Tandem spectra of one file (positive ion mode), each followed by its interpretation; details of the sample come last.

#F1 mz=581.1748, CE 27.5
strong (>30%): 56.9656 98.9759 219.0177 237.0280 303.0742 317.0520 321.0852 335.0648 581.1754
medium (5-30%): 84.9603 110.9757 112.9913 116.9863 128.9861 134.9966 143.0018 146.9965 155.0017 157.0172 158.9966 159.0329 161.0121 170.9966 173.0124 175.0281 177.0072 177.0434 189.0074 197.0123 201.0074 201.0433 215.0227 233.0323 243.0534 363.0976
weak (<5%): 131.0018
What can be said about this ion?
Unassigned.

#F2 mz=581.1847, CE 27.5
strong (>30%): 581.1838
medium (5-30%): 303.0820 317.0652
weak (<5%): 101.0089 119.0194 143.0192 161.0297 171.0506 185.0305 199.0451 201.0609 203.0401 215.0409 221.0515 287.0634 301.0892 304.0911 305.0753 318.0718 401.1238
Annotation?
No annotation.

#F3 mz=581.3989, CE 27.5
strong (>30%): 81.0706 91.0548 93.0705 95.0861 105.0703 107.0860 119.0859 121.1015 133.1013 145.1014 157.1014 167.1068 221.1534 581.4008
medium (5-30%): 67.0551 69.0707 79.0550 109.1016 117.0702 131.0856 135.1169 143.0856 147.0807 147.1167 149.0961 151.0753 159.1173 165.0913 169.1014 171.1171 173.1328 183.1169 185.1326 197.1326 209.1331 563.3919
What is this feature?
C40H53O3+; most likely C40H52O3 as [M+H]+. No structure assigned. (p = 0.76).
Peak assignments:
- 67.0551 = C5H7+
- 69.0707 = C5H9+
- 79.0550 = C6H7+
- 81.0706 = C6H9+
- 91.0548 = C7H7+
- 93.0705 = C7H9+
- 95.0861 = C7H11+
- 105.0703 = C8H9+
- 107.0860 = C8H11+
- 109.1016 = C8H13+
- 117.0702 = C9H9+
- 119.0859 = C9H11+
- 121.1015 = C9H13+
- 131.0856 = C10H11+
- 133.1013 = C10H13+
- 135.1169 = C10H15+
- 143.0856 = C11H11+
- 145.1014 = C11H13+
- 147.0807 = C10H11O+
- 147.1167 = C11H15+
- 149.0961 = C10H13O+
- 151.0753 = C9H11O2+
- 157.1014 = C12H13+
- 159.1173 = C12H15+
- 165.0913 = C10H13O2+
- 167.1068 = C10H15O2+
- 169.1014 = C13H13+
- 171.1171 = C13H15+
- 173.1328 = C13H17+
- 183.1169 = C14H15+
- 185.1326 = C14H17+
- 197.1326 = C15H17+
- 209.1331 = C16H17+
- 221.1534 = C14H21O2+
- 581.4008 = C40H53O3+ precursor

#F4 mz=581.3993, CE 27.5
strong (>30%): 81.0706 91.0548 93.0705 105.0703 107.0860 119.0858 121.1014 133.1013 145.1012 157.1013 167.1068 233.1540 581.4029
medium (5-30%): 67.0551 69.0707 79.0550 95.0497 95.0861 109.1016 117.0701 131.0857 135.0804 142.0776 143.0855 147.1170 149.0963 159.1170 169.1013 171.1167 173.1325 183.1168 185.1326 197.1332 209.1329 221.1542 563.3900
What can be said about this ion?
C40H53O3+; most likely C40H52O3 as [M+H]+. No structure assigned. (p = 0.75).
Peak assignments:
- 67.0551 = C5H7+
- 69.0707 = C5H9+
- 79.0550 = C6H7+
- 81.0706 = C6H9+
- 91.0548 = C7H7+
- 93.0705 = C7H9+
- 95.0497 = C6H7O+
- 95.0861 = C7H11+
- 105.0703 = C8H9+
- 107.0860 = C8H11+
- 109.1016 = C8H13+
- 117.0701 = C9H9+
- 119.0858 = C9H11+
- 121.1014 = C9H13+
- 131.0857 = C10H11+
- 133.1013 = C10H13+
- 135.0804 = C9H11O+
- 142.0776 = C11H10+•
- 143.0855 = C11H11+
- 145.1012 = C11H13+
- 147.1170 = C11H15+
- 149.0963 = C10H13O+
- 157.1013 = C12H13+
- 159.1170 = C12H15+
- 167.1068 = C10H15O2+
- 169.1013 = C13H13+
- 171.1167 = C13H15+
- 173.1325 = C13H17+
- 183.1168 = C14H15+
- 185.1326 = C14H17+
- 197.1332 = C15H17+
- 209.1329 = C16H17+
- 221.1542 = C14H21O2+
- 233.1540 = C15H21O2+
- 563.3900 = C40H51O2+ loss of H2O
- 581.4029 = C40H53O3+ precursor

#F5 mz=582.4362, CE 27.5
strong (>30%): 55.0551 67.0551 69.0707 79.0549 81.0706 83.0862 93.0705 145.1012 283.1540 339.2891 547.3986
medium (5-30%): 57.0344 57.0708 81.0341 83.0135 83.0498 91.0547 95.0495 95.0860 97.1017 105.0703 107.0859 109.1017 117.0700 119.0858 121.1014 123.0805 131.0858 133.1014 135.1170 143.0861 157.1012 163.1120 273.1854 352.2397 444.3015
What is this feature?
C33H60NO7+; most likely C33H56O7 as [M+NH4]+. No structure assigned. (p = 0.94).
Peak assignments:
- 55.0551 = C4H7+
- 57.0344 = C3H5O+
- 57.0708 = C4H9+
- 67.0551 = C5H7+
- 69.0707 = C5H9+
- 79.0549 = C6H7+
- 81.0341 = C5H5O+
- 81.0706 = C6H9+
- 83.0135 = C4H3O2+
- 83.0498 = C5H7O+
- 83.0862 = C6H11+
- 91.0547 = C7H7+
- 93.0705 = C7H9+
- 95.0495 = C6H7O+
- 95.0860 = C7H11+
- 97.1017 = C7H13+
- 105.0703 = C8H9+
- 107.0859 = C8H11+
- 109.1017 = C8H13+
- 117.0700 = C9H9+
- 119.0858 = C9H11+
- 121.1014 = C9H13+
- 123.0805 = C8H11O+
- 131.0858 = C10H11+
- 133.1014 = C10H13+
- 135.1170 = C10H15+
- 143.0861 = C11H11+
- 145.1012 = C11H13+
- 157.1012 = C12H13+
- 163.1120 = C11H15O+
- 273.1854 = C18H25O2+
- 283.1540 = C15H23O5+
- 339.2891 = C21H39O3+

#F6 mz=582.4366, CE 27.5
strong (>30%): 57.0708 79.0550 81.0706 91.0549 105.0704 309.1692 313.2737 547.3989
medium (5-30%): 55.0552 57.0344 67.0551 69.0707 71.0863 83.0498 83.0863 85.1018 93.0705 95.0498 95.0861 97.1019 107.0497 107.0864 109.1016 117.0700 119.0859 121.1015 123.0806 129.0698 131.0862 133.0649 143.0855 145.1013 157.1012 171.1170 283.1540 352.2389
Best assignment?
C33H60NO7+; most likely C33H56O7 as [M+NH4]+. No structure assigned. (p = 0.92).
Peak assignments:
- 55.0552 = C4H7+
- 57.0344 = C3H5O+
- 57.0708 = C4H9+
- 67.0551 = C5H7+
- 69.0707 = C5H9+
- 71.0863 = C5H11+
- 79.0550 = C6H7+
- 81.0706 = C6H9+
- 83.0498 = C5H7O+
- 83.0863 = C6H11+
- 85.1018 = C6H13+
- 91.0549 = C7H7+
- 93.0705 = C7H9+
- 95.0498 = C6H7O+
- 95.0861 = C7H11+
- 97.1019 = C7H13+
- 105.0704 = C8H9+
- 107.0497 = C7H7O+
- 107.0864 = C8H11+
- 109.1016 = C8H13+
- 117.0700 = C9H9+
- 119.0859 = C9H11+
- 121.1015 = C9H13+
- 123.0806 = C8H11O+
- 129.0698 = C10H9+
- 131.0862 = C10H11+
- 133.0649 = C9H9O+
- 143.0855 = C11H11+
- 145.1013 = C11H13+
- 157.1012 = C12H13+
- 171.1170 = C13H15+
- 283.1540 = C15H23O5+
- 313.2737 = C19H37O3+
- 547.3989 = C33H55O6+ loss of H2O + NH3

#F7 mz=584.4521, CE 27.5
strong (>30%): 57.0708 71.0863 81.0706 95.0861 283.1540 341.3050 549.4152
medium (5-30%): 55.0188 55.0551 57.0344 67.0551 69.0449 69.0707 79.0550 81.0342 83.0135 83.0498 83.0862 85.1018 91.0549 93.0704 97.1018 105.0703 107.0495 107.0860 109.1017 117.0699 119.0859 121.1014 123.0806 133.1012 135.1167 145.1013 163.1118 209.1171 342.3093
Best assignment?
C33H62NO7+; most likely C33H58O7 as [M+NH4]+. No structure assigned. (p = 0.96).
Peak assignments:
- 55.0188 = C3H3O+
- 55.0551 = C4H7+
- 57.0344 = C3H5O+
- 57.0708 = C4H9+
- 67.0551 = C5H7+
- 69.0707 = C5H9+
- 71.0863 = C5H11+
- 79.0550 = C6H7+
- 81.0342 = C5H5O+
- 81.0706 = C6H9+
- 83.0135 = C4H3O2+
- 83.0498 = C5H7O+
- 83.0862 = C6H11+
- 85.1018 = C6H13+
- 91.0549 = C7H7+
- 93.0704 = C7H9+
- 95.0861 = C7H11+
- 97.1018 = C7H13+
- 105.0703 = C8H9+
- 107.0495 = C7H7O+
- 107.0860 = C8H11+
- 109.1017 = C8H13+
- 117.0699 = C9H9+
- 119.0859 = C9H11+
- 121.1014 = C9H13+
- 123.0806 = C8H11O+
- 133.1012 = C10H13+
- 135.1167 = C10H15+
- 145.1013 = C11H13+
- 163.1118 = C11H15O+
- 209.1171 = C12H17O3+
- 283.1540 = C15H23O5+
- 341.3050 = C21H41O3+
- 549.4152 = C33H57O6+ loss of H2O + NH3

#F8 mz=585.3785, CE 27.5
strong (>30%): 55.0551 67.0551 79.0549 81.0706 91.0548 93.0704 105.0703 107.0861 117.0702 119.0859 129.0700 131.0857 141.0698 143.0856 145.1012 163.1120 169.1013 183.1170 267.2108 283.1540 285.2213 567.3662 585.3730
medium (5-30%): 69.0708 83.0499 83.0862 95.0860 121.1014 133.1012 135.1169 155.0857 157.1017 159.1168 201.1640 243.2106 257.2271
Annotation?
Ion formula probably C35H53O7+. (p = 0.74).
Peak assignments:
- 55.0551 = C4H7+
- 67.0551 = C5H7+
- 69.0708 = C5H9+
- 79.0549 = C6H7+
- 81.0706 = C6H9+
- 83.0499 = C5H7O+
- 83.0862 = C6H11+
- 91.0548 = C7H7+
- 93.0704 = C7H9+
- 95.0860 = C7H11+
- 105.0703 = C8H9+
- 107.0861 = C8H11+
- 117.0702 = C9H9+
- 119.0859 = C9H11+
- 121.1014 = C9H13+
- 129.0700 = C10H9+
- 131.0857 = C10H11+
- 133.1012 = C10H13+
- 135.1169 = C10H15+
- 141.0698 = C11H9+
- 143.0856 = C11H11+
- 145.1012 = C11H13+
- 155.0857 = C12H11+
- 157.1017 = C12H13+
- 159.1168 = C12H15+
- 163.1120 = C11H15O+
- 169.1013 = C13H13+
- 183.1170 = C14H15+
- 201.1640 = C15H21+
- 243.2106 = C18H27+
- 257.2271 = C19H29+
- 267.2108 = C20H27+
- 283.1540 = C15H23O5+
- 285.2213 = C20H29O+

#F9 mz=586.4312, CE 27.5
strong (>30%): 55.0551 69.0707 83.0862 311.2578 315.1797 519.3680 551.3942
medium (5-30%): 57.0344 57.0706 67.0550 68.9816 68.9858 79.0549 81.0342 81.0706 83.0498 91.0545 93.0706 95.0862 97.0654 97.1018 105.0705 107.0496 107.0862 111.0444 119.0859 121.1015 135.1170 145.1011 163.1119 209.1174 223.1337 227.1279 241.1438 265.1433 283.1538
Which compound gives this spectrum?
C32H60NO8+; most likely C32H56O8 as [M+NH4]+. No structure assigned. (p = 0.94).
Peak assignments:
- 55.0551 = C4H7+
- 57.0344 = C3H5O+
- 57.0706 = C4H9+
- 67.0550 = C5H7+
- 69.0707 = C5H9+
- 79.0549 = C6H7+
- 81.0342 = C5H5O+
- 81.0706 = C6H9+
- 83.0498 = C5H7O+
- 83.0862 = C6H11+
- 91.0545 = C7H7+
- 93.0706 = C7H9+
- 95.0862 = C7H11+
- 97.0654 = C6H9O+
- 97.1018 = C7H13+
- 105.0705 = C8H9+
- 107.0496 = C7H7O+
- 107.0862 = C8H11+
- 111.0444 = C6H7O2+
- 119.0859 = C9H11+
- 121.1015 = C9H13+
- 135.1170 = C10H15+
- 145.1011 = C11H13+
- 163.1119 = C11H15O+
- 209.1174 = C12H17O3+
- 223.1337 = C13H19O3+
- 227.1279 = C12H19O4+
- 241.1438 = C13H21O4+
- 265.1433 = C15H21O4+
- 283.1538 = C15H23O5+
- 311.2578 = C19H35O3+
- 519.3680 = C31H51O6+ loss of CH9NO2
- 551.3942 = C32H55O7+ loss of H2O + NH3

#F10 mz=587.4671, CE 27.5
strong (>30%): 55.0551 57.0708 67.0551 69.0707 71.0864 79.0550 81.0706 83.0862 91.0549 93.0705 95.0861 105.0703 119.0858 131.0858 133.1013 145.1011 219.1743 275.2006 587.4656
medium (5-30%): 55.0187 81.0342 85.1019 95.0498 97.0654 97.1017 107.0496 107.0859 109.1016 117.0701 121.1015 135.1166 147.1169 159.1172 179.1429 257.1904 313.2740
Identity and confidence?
The ion is C37H63O5+. (p = 0.95).
Peak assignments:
- 55.0187 = C3H3O+
- 55.0551 = C4H7+
- 57.0708 = C4H9+
- 67.0551 = C5H7+
- 69.0707 = C5H9+
- 71.0864 = C5H11+
- 79.0550 = C6H7+
- 81.0342 = C5H5O+
- 81.0706 = C6H9+
- 83.0862 = C6H11+
- 85.1019 = C6H13+
- 91.0549 = C7H7+
- 93.0705 = C7H9+
- 95.0498 = C6H7O+
- 95.0861 = C7H11+
- 97.0654 = C6H9O+
- 97.1017 = C7H13+
- 105.0703 = C8H9+
- 107.0496 = C7H7O+
- 107.0859 = C8H11+
- 109.1016 = C8H13+
- 117.0701 = C9H9+
- 119.0858 = C9H11+
- 121.1015 = C9H13+
- 131.0858 = C10H11+
- 133.1013 = C10H13+
- 135.1166 = C10H15+
- 145.1011 = C11H13+
- 147.1169 = C11H15+
- 159.1172 = C12H15+
- 179.1429 = C12H19O+
- 219.1743 = C15H23O+
- 257.1904 = C18H25O+
- 275.2006 = C18H27O2+
- 313.2740 = C19H37O3+
- 587.4656 = C37H63O5+ precursor

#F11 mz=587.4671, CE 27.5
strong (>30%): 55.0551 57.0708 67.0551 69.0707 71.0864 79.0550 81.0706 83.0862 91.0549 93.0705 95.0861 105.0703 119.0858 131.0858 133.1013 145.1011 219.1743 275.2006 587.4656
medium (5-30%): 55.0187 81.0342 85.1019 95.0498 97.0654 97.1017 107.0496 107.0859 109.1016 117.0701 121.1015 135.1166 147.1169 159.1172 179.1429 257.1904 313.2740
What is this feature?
The ion is C37H63O5+. (p = 0.95).
Peak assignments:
- 55.0187 = C3H3O+
- 55.0551 = C4H7+
- 57.0708 = C4H9+
- 67.0551 = C5H7+
- 69.0707 = C5H9+
- 71.0864 = C5H11+
- 79.0550 = C6H7+
- 81.0342 = C5H5O+
- 81.0706 = C6H9+
- 83.0862 = C6H11+
- 85.1019 = C6H13+
- 91.0549 = C7H7+
- 93.0705 = C7H9+
- 95.0498 = C6H7O+
- 95.0861 = C7H11+
- 97.0654 = C6H9O+
- 97.1017 = C7H13+
- 105.0703 = C8H9+
- 107.0496 = C7H7O+
- 107.0859 = C8H11+
- 109.1016 = C8H13+
- 117.0701 = C9H9+
- 119.0858 = C9H11+
- 121.1015 = C9H13+
- 131.0858 = C10H11+
- 133.1013 = C10H13+
- 135.1166 = C10H15+
- 145.1011 = C11H13+
- 147.1169 = C11H15+
- 159.1172 = C12H15+
- 179.1429 = C12H19O+
- 219.1743 = C15H23O+
- 257.1904 = C18H25O+
- 275.2006 = C18H27O2+
- 313.2740 = C19H37O3+
- 587.4656 = C37H63O5+ precursor

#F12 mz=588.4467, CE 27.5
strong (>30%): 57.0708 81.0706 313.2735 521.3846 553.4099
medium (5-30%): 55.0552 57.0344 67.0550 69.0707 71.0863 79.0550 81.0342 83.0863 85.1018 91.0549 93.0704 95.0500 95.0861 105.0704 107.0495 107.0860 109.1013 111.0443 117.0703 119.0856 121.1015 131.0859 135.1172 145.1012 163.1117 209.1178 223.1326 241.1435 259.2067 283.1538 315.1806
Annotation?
C32H62NO8+; most likely C32H58O8 as [M+NH4]+. No structure assigned. (p = 1.00).
Peak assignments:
- 55.0552 = C4H7+
- 57.0344 = C3H5O+
- 57.0708 = C4H9+
- 67.0550 = C5H7+
- 69.0707 = C5H9+
- 71.0863 = C5H11+
- 79.0550 = C6H7+
- 81.0342 = C5H5O+
- 81.0706 = C6H9+
- 83.0863 = C6H11+
- 85.1018 = C6H13+
- 91.0549 = C7H7+
- 93.0704 = C7H9+
- 95.0500 = C6H7O+
- 95.0861 = C7H11+
- 105.0704 = C8H9+
- 107.0495 = C7H7O+
- 107.0860 = C8H11+
- 109.1013 = C8H13+
- 111.0443 = C6H7O2+
- 117.0703 = C9H9+
- 119.0856 = C9H11+
- 121.1015 = C9H13+
- 131.0859 = C10H11+
- 135.1172 = C10H15+
- 145.1012 = C11H13+
- 163.1117 = C11H15O+
- 209.1178 = C12H17O3+
- 223.1326 = C13H19O3+
- 241.1435 = C13H21O4+
- 259.2067 = C18H27O+
- 283.1538 = C15H23O5+
- 313.2735 = C19H37O3+
- 315.1806 = C16H27O6+
- 521.3846 = C31H53O6+ loss of CH9NO2
- 553.4099 = C32H57O7+ loss of H2O + NH3

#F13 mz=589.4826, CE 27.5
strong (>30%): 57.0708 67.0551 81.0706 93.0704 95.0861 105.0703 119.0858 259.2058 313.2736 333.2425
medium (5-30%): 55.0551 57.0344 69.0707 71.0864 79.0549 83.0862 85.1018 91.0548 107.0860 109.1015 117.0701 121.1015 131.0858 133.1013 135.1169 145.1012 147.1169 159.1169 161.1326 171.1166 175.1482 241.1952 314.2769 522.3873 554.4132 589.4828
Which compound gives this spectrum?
C37H65O5+; most likely C37H64O5 as [M+H]+. No structure assigned. Likely class: Glycerolipids. (p = 0.91).
Peak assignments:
- 55.0551 = C4H7+
- 57.0344 = C3H5O+
- 57.0708 = C4H9+
- 67.0551 = C5H7+
- 69.0707 = C5H9+
- 71.0864 = C5H11+
- 79.0549 = C6H7+
- 81.0706 = C6H9+
- 83.0862 = C6H11+
- 85.1018 = C6H13+
- 91.0548 = C7H7+
- 93.0704 = C7H9+
- 95.0861 = C7H11+
- 105.0703 = C8H9+
- 107.0860 = C8H11+
- 109.1015 = C8H13+
- 117.0701 = C9H9+
- 119.0858 = C9H11+
- 121.1015 = C9H13+
- 131.0858 = C10H11+
- 133.1013 = C10H13+
- 135.1169 = C10H15+
- 145.1012 = C11H13+
- 147.1169 = C11H15+
- 159.1169 = C12H15+
- 161.1326 = C12H17+
- 171.1166 = C13H15+
- 175.1482 = C13H19+
- 241.1952 = C18H25+
- 259.2058 = C18H27O+
- 313.2736 = C19H37O3+
- 333.2425 = C21H33O3+
- 589.4828 = C37H65O5+ precursor

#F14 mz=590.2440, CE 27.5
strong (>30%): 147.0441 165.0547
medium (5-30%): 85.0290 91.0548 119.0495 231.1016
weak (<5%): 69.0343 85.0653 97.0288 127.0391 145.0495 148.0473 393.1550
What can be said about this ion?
C26H40NO14+; most likely C26H36O14 as [M+NH4]+. No structure assigned. (p = 0.97).
Peak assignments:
- 85.0290 = C4H5O2+
- 91.0548 = C7H7+
- 119.0495 = C8H7O+
- 145.0495 = C6H9O4+
- 147.0441 = C9H7O2+
- 165.0547 = C9H9O3+
- 231.1016 = C14H15O3+

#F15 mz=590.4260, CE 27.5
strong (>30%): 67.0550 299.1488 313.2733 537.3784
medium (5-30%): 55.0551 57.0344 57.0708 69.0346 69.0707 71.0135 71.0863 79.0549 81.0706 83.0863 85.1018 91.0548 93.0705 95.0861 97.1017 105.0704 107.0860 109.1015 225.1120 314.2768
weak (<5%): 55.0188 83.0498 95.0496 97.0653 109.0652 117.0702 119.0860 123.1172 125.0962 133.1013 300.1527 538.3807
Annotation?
C31H60NO9+; most likely C31H56O9 as [M+NH4]+. No structure assigned. (p = 0.99).
Peak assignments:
- 55.0188 = C3H3O+
- 55.0551 = C4H7+
- 57.0344 = C3H5O+
- 57.0708 = C4H9+
- 67.0550 = C5H7+
- 69.0346 = C4H5O+
- 69.0707 = C5H9+
- 71.0135 = C3H3O2+
- 71.0863 = C5H11+
- 79.0549 = C6H7+
- 81.0706 = C6H9+
- 83.0863 = C6H11+
- 85.1018 = C6H13+
- 91.0548 = C7H7+
- 93.0705 = C7H9+
- 95.0861 = C7H11+
- 97.1017 = C7H13+
- 105.0704 = C8H9+
- 107.0860 = C8H11+
- 109.1015 = C8H13+
- 125.0962 = C8H13O+
- 225.1120 = C12H17O4+
- 299.1488 = C15H23O6+
- 537.3784 = C31H53O7+ loss of 2 H2O + NH3

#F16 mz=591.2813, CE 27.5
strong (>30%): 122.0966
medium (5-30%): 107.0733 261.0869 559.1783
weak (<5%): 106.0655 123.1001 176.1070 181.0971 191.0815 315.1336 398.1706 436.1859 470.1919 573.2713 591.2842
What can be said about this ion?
The ion is C32H39N4O7+. (p = 0.95).
Peak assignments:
- 107.0733 = C7H9N+•
- 122.0966 = C8H12N+
- 261.0869 = C13H13N2O4+
- 470.1919 = C24H28N3O7+
- 591.2842 = C32H39N4O7+ precursor

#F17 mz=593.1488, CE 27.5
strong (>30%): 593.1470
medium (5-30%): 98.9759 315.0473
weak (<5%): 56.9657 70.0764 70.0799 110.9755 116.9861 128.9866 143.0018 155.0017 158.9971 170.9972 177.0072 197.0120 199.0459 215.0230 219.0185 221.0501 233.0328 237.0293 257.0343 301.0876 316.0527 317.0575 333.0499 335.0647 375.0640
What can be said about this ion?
Unassigned.

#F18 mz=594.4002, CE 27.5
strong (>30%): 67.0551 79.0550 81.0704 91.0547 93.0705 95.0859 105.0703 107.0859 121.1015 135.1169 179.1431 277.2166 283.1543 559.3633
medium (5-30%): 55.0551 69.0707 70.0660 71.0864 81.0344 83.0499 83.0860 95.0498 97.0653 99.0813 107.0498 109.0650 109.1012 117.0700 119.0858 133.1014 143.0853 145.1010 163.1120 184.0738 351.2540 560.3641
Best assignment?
C33H56NO8+; most likely C33H52O8 as [M+NH4]+. No structure assigned. (p = 0.90).
Peak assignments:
- 55.0551 = C4H7+
- 67.0551 = C5H7+
- 69.0707 = C5H9+
- 71.0864 = C5H11+
- 79.0550 = C6H7+
- 81.0344 = C5H5O+
- 81.0704 = C6H9+
- 83.0499 = C5H7O+
- 83.0860 = C6H11+
- 91.0547 = C7H7+
- 93.0705 = C7H9+
- 95.0498 = C6H7O+
- 95.0859 = C7H11+
- 97.0653 = C6H9O+
- 99.0813 = C6H11O+
- 105.0703 = C8H9+
- 107.0498 = C7H7O+
- 107.0859 = C8H11+
- 109.0650 = C7H9O+
- 109.1012 = C8H13+
- 117.0700 = C9H9+
- 119.0858 = C9H11+
- 121.1015 = C9H13+
- 133.1014 = C10H13+
- 135.1169 = C10H15+
- 143.0853 = C11H11+
- 145.1010 = C11H13+
- 163.1120 = C11H15O+
- 179.1431 = C12H19O+
- 184.0738 = C9H12O4+•
- 277.2166 = C18H29O2+
- 283.1543 = C15H23O5+
- 351.2540 = C21H35O4+
- 559.3633 = C33H51O7+ loss of H2O + NH3

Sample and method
Organism listed for the study: Lygodium japonicum
Acquired on: Q Exactive
Study: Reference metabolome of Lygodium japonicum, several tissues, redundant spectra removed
